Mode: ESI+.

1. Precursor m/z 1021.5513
over 30% at m/z 511.279 [C29H39N2O6+].
10 to 30% at m/z 438.227 [C26H32NO5+]	493.270	1021.552 [C58H77N4O12+ precursor]	420.216.
up to 10% at m/z 475.259	392.222 [C25H30NO3+]	402.206.
ID: The ion is C58H77N4O12+. (p = 0.96). tR 9.8 min.

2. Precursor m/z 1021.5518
over 30% at m/z 511.280 [C29H39N2O6+].
10 to 30% at m/z 438.228 [C26H32NO5+]	493.269	1021.551 [C58H77N4O12+ precursor]	420.217.
up to 10% at m/z 475.259	392.223 [C25H30NO3+]	402.207.
ID: The ion is C58H77N4O12+. (p = 0.96). tR 9.8 min.

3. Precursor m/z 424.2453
over 30% at m/z 283.227 [C17H31O3+].
10 to 30% at m/z 210.958	208.960.
up to 10% at m/z 131.049 [C9H7O+]	83.085 [C6H11+]	95.085 [C7H11+]	121.102 [C9H13+].
ID: Level 3: LPE 14:1 | C19H38NO7P | [M+H]+. tR 10.4 min.

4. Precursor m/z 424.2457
over 30% at m/z 283.227 [C17H31O3+].
10 to 30% at m/z 210.958	208.960	254.248 [C16H32NO+].
up to 10% at m/z 131.049 [C9H7O+]	83.086 [C6H11+]	121.101 [C9H13+]	109.101 [C8H13+]	95.086 [C7H11+].
ID: Level 3: LPE 14:1 | C19H38NO7P | [M+H]+. tR 10.4 min.

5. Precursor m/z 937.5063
over 30% at m/z 297.242 [C18H33O3+].
10 to 30% at m/z 298.246	451.245	469.256.
up to 10% at m/z 433.235	155.010 [C3H8O5P+].
ID: The ion is C42H83O18P2+. Likely class: Glycerophospholipids. (p = 0.92). tR 10.5 min.

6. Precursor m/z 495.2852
over 30% at m/z 495.285 [C29H39N2O5+ precursor]	118.086 [C5H12NO2+].
10 to 30% at m/z 477.275 [C29H37N2O4+]	166.050 [C8H8NO3+]	183.077 [C8H11N2O3+]	107.049 [C7H7O+]	139.087 [C7H11N2O+]	109.102 [C8H13+].
up to 10% at m/z 145.065 [C10H9O+]	123.117 [C9H15+]	229.159 [C16H21O+]	147.117 [C11H15+]	93.069 [C7H9+]	157.098 [C7H13N2O2+]	81.070 [C6H9+]	97.075 [C5H9N2+]	70.065 [C4H8N+].
ID: Likely formula C29H38N2O5 ([M+H]+, ion C29H39N2O5+). Likely class: Prenol lipids. (p = 0.92). tR 10.5 min.
Ranked candidates for C29H38N2O5 [M+H]+: Ikarugamycin epoxide, CCC1C(C)CC2C3CC4C=CC(O)=C5C(=O)NC(CCCNC(=O)C=CCC4C3C3OC3C12)C5=O 0.38 | Xanthobaccin C, CCC1CC2CC3C4CC=CC(=O)NCCCC5NC(=O)C(=C5O)C(=O)C=CC4CC(=O)C3C2C1C 0.11 | other 0.51

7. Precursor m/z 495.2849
over 30% at m/z 495.285 [C29H39N2O5+ precursor].
10 to 30% at m/z 477.275 [C29H37N2O4+]	118.086 [C5H12NO2+]	183.077 [C8H11N2O3+]	166.050 [C8H8NO3+]	139.087 [C7H11N2O+].
up to 10% at m/z 107.049 [C7H7O+]	311.259	145.065 [C10H9O+]	157.099	121.100 [C9H13+]	202.086 [C12H12NO2+]	123.117 [C9H15+]	93.070 [C7H9+]	230.081 [C13H12NO3+]	97.076 [C5H9N2+]	147.117 [C11H15+]	279.173 [C20H23O+]	131.085 [C10H11+]	81.069 [C6H9+]	189.163 [C14H21+].
ID: Likely formula C29H38N2O5 ([M+H]+, ion C29H39N2O5+). Likely class: Prenol lipids. (p = 0.92). tR 10.6 min.
Ranked candidates for C29H38N2O5 [M+H]+: Ikarugamycin epoxide, CCC1C(C)CC2C3CC4C=CC(O)=C5C(=O)NC(CCCNC(=O)C=CCC4C3C3OC3C12)C5=O 0.38 | Xanthobaccin C, CCC1CC2CC3C4CC=CC(=O)NCCCC5NC(=O)C(=C5O)C(=O)C=CC4CC(=O)C3C2C1C 0.11 | other 0.51

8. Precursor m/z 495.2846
over 30% at m/z 495.285 [C29H39N2O5+ precursor].
10 to 30% at m/z 166.050 [C8H8NO3+]	183.077 [C8H11N2O3+]	477.275 [C29H37N2O4+]	107.049 [C7H7O+]	109.101 [C8H13+]	139.087 [C7H11N2O+]	311.259.
up to 10% at m/z 118.086 [C5H12NO2+]	121.101 [C9H13+]	87.056 [C3H7N2O+]	93.070 [C7H9+]	145.065 [C10H9O+]	159.080 [C11H11O+]	230.081 [C13H12NO3+]	251.180 [C19H23+]	202.087 [C12H12NO2+]	133.102 [C10H13+]	147.117 [C11H15+]	279.175 [C20H23O+]	81.070 [C6H9+]	129.070 [C10H9+].
ID: Likely formula C29H38N2O5 ([M+H]+, ion C29H39N2O5+). (p = 0.90). tR 10.6 min.
Ranked candidates for C29H38N2O5 [M+H]+: Ikarugamycin epoxide, CCC1C(C)CC2C3CC4C=CC(O)=C5C(=O)NC(CCCNC(=O)C=CCC4C3C3OC3C12)C5=O 0.38 | Xanthobaccin C, CCC1CC2CC3C4CC=CC(=O)NCCCC5NC(=O)C(=C5O)C(=O)C=CC4CC(=O)C3C2C1C 0.11 | other 0.51

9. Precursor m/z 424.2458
over 30% at m/z 283.227 [C17H31O3+].
10 to 30% at m/z 424.245 [C19H39NO7P+ precursor]	406.236 [C19H37NO6P+].
up to 10% at m/z 83.086 [C6H11+]	121.102 [C9H13+]	95.086 [C7H11+]	135.117 [C10H15+].
ID: Fragments are those of a lysophosphatidylethanolamine. Mass fits LPE 14:1, C19H38NO7P, as [M+H]+. tR 10.6 min.

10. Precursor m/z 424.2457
over 30% at m/z 283.227 [C17H31O3+].
10 to 30% at m/z 424.246 [C19H39NO7P+ precursor]	406.235 [C19H37NO6P+]	252.232 [C16H30NO+].
up to 10% at m/z 83.085 [C6H11+]	121.101 [C9H13+]	109.101 [C8H13+]	95.086 [C7H11+]	98.984 [H4O4P+].
ID: Fragments are those of a lysophosphatidylethanolamine. Mass fits LPE 14:1, C19H38NO7P, as [M+H]+. tR 10.7 min.

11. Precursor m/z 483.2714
over 30% at m/z 311.258 [C19H35O3+].
10 to 30% at m/z 312.261	98.984 [H4O4P+].
up to 10% at m/z 155.010 [C3H8O5P+]	95.085 [C7H11+]	83.085 [C6H11+]	447.250 [C22H40O7P+]	81.070 [C6H9+]	121.101 [C9H13+]	97.101 [C7H13+]	173.021 [C3H10O6P+].
ID: The ion is C22H44O9P+. Likely class: Glycerophospholipids. (p = 1.00). tR 10.8 min.

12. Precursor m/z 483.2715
over 30% at m/z 311.258 [C19H35O3+].
10 to 30% at m/z 312.261	98.984 [H4O4P+].
up to 10% at m/z 155.010 [C3H8O5P+]	95.085 [C7H11+]	83.085 [C6H11+]	447.251 [C22H40O7P+]	81.070 [C6H9+]	121.101 [C9H13+]	173.021 [C3H10O6P+]	97.101 [C7H13+]	135.117 [C10H15+].
ID: The ion is C22H44O9P+. Likely class: Glycerophospholipids. (p = 1.00). tR 10.8 min.

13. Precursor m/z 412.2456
over 30% at m/z 271.227 [C16H31O3+].
10 to 30% at m/z 412.245 [C18H39NO7P+ precursor]	394.235 [C18H37NO6P+]	240.232 [C15H30NO+].
up to 10% at m/z 351.193 [C16H32O6P+].
ID: Level 3: LPE 13:0 | C18H38NO7P | [M+H]+. tR 10.8 min.

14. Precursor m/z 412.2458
over 30% at m/z 271.227 [C16H31O3+].
10 to 30% at m/z 412.246 [C18H39NO7P+ precursor]	240.233 [C15H30NO+]	394.235 [C18H37NO6P+].
up to 10% at m/z 95.086 [C7H11+]	351.193 [C16H32O6P+]	71.085 [C5H11+]	98.984 [H4O4P+].
ID: Fragments are those of a lysophosphatidylethanolamine. Mass fits LPE 13:0, C18H38NO7P, as [M+H]+. tR 10.8 min.

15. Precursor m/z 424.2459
over 30% at m/z 283.227 [C17H31O3+].
10 to 30% at m/z 424.246 [C19H39NO7P+ precursor]	406.234 [C19H37NO6P+].
up to 10% at m/z 121.101 [C9H13+]	83.086 [C6H11+]	98.984 [H4O4P+]	95.085 [C7H11+]	135.117 [C10H15+]	191.179 [C14H23+].
ID: Fragments are those of a lysophosphatidylethanolamine. Mass fits LPE 14:1, C19H38NO7P, as [M+H]+. The chain is known only by its carbons and double bonds. tR 10.9 min.

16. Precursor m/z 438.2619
over 30% at m/z 297.242 [C18H33O3+].
10 to 30% at m/z 86.060 [C4H8NO+]	131.081.
up to 10% at m/z 95.085 [C7H11+]	114.055 [C5H8NO2+].
ID: [M+H]+ of LPE 15:1, C20H40NO7P (rule-based lipid annotation). Double-bond position and branching are not determined. tR 11.0 min.

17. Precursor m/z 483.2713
over 30% at m/z 311.258 [C19H35O3+].
10 to 30% at m/z 312.261	98.984 [H4O4P+].
up to 10% at m/z 155.010 [C3H8O5P+]	95.085 [C7H11+]	83.085 [C6H11+]	447.250 [C22H40O7P+]	121.101 [C9H13+]	81.070 [C6H9+]	97.101 [C7H13+]	173.021 [C3H10O6P+]	135.117 [C10H15+].
ID: The ion is C22H44O9P+. Likely class: Glycerophospholipids. (p = 1.00). tR 11.0 min.

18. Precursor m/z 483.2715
over 30% at m/z 311.258 [C19H35O3+].
10 to 30% at m/z 312.261	98.984 [H4O4P+].
up to 10% at m/z 155.010 [C3H8O5P+]	83.086 [C6H11+]	95.086 [C7H11+]	447.251 [C22H40O7P+]	81.070 [C6H9+]	121.101 [C9H13+]	97.101 [C7H13+]	173.021 [C3H10O6P+]	135.117 [C10H15+].
ID: The ion is C22H44O9P+. Likely class: Glycerophospholipids. (p = 1.00). tR 11.0 min.

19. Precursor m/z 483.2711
over 30% at m/z 311.258 [C19H35O3+].
10 to 30% at m/z 312.262	98.984 [H4O4P+].
up to 10% at m/z 155.010 [C3H8O5P+]	95.085 [C7H11+]	83.085 [C6H11+]	81.070 [C6H9+]	447.250 [C22H40O7P+]	97.101 [C7H13+]	121.101 [C9H13+]	173.021 [C3H10O6P+]	135.117 [C10H15+].
ID: The ion is C22H44O9P+. Likely class: Glycerophospholipids. (p = 1.00). tR 11.1 min.

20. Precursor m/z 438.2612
over 30% at m/z 297.242 [C18H33O3+]	438.261 [C20H41NO7P+ precursor].
10 to 30% at m/z 298.246	420.251 [C20H39NO6P+]	266.248 [C17H32NO+].
up to 10% at m/z 83.086 [C6H11+]	377.208 [C18H34O6P+]	121.101 [C9H13+]	81.070 [C6H9+]	216.063 [C5H15NO6P+]	98.984 [H4O4P+]	95.085 [C7H11+].
ID: LPE 15:1, C20H40NO7P, [M+H]+; lysophosphatidylethanolamine by its class-specific fragments. tR 11.3 min.

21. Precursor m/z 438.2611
over 30% at m/z 297.242 [C18H33O3+]	438.261 [C20H41NO7P+ precursor].
10 to 30% at m/z 420.250 [C20H39NO6P+]	298.245	266.247 [C17H32NO+].
up to 10% at m/z 377.208 [C18H34O6P+]	83.085 [C6H11+]	121.101 [C9H13+]	98.984 [H4O4P+]	216.063 [C5H15NO6P+]	81.070 [C6H9+].
ID: lysophosphatidylethanolamine; LPE 15:1; C20H40NO7P; [M+H]+. tR 11.3 min.

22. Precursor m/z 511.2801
over 30% at m/z 511.279 [C29H39N2O6+ precursor]	493.269 [C29H37N2O5+].
10 to 30% at m/z 164.034 [C8H6NO3+]	102.055 [C4H8NO2+]	138.055 [C7H8NO2+]	126.019 [C5H4NO3+]	109.101 [C8H13+]	311.258.
up to 10% at m/z 107.049 [C7H7O+]	121.101 [C9H13+]	412.247 [C25H34NO4+]	147.118	246.075 [C13H12NO4+]	83.049 [C5H7O+]	229.159 [C16H21O+]	181.063	93.069 [C7H9+]	131.085 [C10H11+]	213.164 [C16H21+]	171.080 [C12H11O+].
ID: The ion is C29H39N2O6+. (p = 0.99). tR 11.4 min.
Ranked candidates for C29H38N2O6 [M+H]+: Maltophilin, CCC1CC2CC3C4CC=CC(=O)NCCC(O)C5NC(=O)C(=C(O)C=CC4CC(=O)C3C2C1C)C5=O 0.25 | other 0.75

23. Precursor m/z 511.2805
over 30% at m/z 511.279 [C29H39N2O6+ precursor]	493.268 [C29H37N2O5+]	102.055 [C4H8NO2+].
10 to 30% at m/z 164.034 [C8H6NO3+]	138.055 [C7H8NO2+]	412.248 [C25H34NO4+]	109.101 [C8H13+]	311.258.
up to 10% at m/z 121.100 [C9H13+]	107.049 [C7H7O+]	246.074 [C13H12NO4+]	145.065 [C10H9O+]	81.069 [C6H9+]	279.173 [C20H23O+]	182.045 [C8H8NO4+]	218.080 [C12H12NO3+]	202.087 [C12H12NO2+]	157.101 [C12H13+]	95.085 [C7H11+].
ID: The ion is C29H39N2O6+. (p = 0.99). tR 11.5 min.
Ranked candidates for C29H38N2O6 [M+H]+: Maltophilin, CCC1CC2CC3C4CC=CC(=O)NCCC(O)C5NC(=O)C(=C(O)C=CC4CC(=O)C3C2C1C)C5=O 0.25 | other 0.75

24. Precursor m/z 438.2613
over 30% at m/z 297.242 [C18H33O3+]	438.261 [C20H41NO7P+ precursor].
10 to 30% at m/z 420.251 [C20H39NO6P+]	266.248 [C17H32NO+]	83.085 [C6H11+].
up to 10% at m/z 98.984 [H4O4P+]	121.101 [C9H13+]	135.117 [C10H15+]	216.063 [C5H15NO6P+]	155.010 [C3H8O5P+]	109.102 [C8H13+]	95.086 [C7H11+].
ID: Lipid: LPE 15:1 (C20H40NO7P, [M+H]+). tR 11.5 min.

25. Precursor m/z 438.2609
over 30% at m/z 297.242 [C18H33O3+]	438.261 [C20H41NO7P+ precursor].
10 to 30% at m/z 420.251 [C20H39NO6P+]	266.248 [C17H32NO+].
up to 10% at m/z 83.085 [C6H11+]	121.101 [C9H13+]	98.984 [H4O4P+]	216.063 [C5H15NO6P+]	95.086 [C7H11+]	155.011 [C3H8O5P+]	135.117 [C10H15+].
ID: Level 3: LPE 15:1 | C20H40NO7P | [M+H]+. tR 11.5 min.

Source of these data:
Source: Pseudoalteromonas
Acquired on: impact II
Study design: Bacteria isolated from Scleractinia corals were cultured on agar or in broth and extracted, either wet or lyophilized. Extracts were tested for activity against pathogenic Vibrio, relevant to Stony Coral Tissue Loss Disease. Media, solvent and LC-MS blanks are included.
Strain: DL2-H6
Medium: agar
Extract: Lyophilized
Project: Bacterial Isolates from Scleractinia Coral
